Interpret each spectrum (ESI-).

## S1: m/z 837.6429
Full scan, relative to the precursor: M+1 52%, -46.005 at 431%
125.096 48 C8H13O-
187.096 14 C9H15O4-
243.123 4 C12H19O5-
255.232 4
261.133 7 C12H21O6-
281.247 25 C18H33O2-
283.263 22 C18H35O2-
309.278 5 C20H37O2-
525.378 18 C30H53O7-
527.394 19 C30H55O7-
553.410 3
700.559 4
701.559 14 C40H77O9-
791.638 100 C48H87O8-
Which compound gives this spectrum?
The ion is C49H89O10-. Confidence 0.97. RT 9.0 min. Energy setting: 35.

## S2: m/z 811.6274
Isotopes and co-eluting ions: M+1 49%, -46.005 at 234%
125.096 56 C8H13O-
137.028 9
144.951 9
187.097 13 C9H15O4-
191.220 10
215.001 10
218.202 9
224.838 11
255.232 40 C16H31O2-
283.262 26 C18H35O2-
343.305 11
452.776 12
499.363 35 C28H51O7-
527.395 17 C30H55O7-
610.178 12
765.622 100 C46H85O8-
Identity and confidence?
The ion is C47H87O10-. Likely class: Glycerolipids. Confidence 0.99. RT 9.0 min. Energy setting: 35.

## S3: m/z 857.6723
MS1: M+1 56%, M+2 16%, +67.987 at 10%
168.042 13 C4H11NO4P-
797.651 100 C46H90N2O6P-
Identity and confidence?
Lipid SM 42:2;O2 (C47H93N2O6P, [M+HCOO]-); chains and positions are not fixed. Confidence 1.00. RT 9.0 min. Energy setting: 35.

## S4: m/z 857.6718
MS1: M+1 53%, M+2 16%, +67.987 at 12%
168.042 13 C4H11NO4P-
797.651 100 C46H90N2O6P-
Which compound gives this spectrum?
Lipid SM 42:2;O2 (C47H93N2O6P, [M+HCOO]-); chains and positions are not fixed. Confidence 1.00. RT 8.9 min. Energy setting: 35.

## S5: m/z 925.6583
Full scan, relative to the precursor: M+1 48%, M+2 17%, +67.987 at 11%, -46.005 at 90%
103.853 5
112.985 100 C2H2NaO4-
118.095 5
135.093 6
136.899 6
222.105 7
367.067 8
578.903 9
694.677 8 C46H89NNaO-
705.497 10
747.546 10
797.651 77
Which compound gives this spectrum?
The ion is C49H95N2NaO10P-. Another ion of the same compound would help confirm this. Confidence 0.91. RT 8.9 min. Energy setting: 35.

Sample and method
Sample origin: Homo sapiens
Mass spectrometer: Obitrap ID-X Tribrid
Study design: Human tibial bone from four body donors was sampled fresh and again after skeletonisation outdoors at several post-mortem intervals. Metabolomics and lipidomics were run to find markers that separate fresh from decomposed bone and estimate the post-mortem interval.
Method: HILIC, negative ESI, metabolomics
Time: 2-10 days (fresh, pre-placement)
Material: tibial bone
Decomposition stage: Fresh
Clinical group: deceased body donor
Dataset: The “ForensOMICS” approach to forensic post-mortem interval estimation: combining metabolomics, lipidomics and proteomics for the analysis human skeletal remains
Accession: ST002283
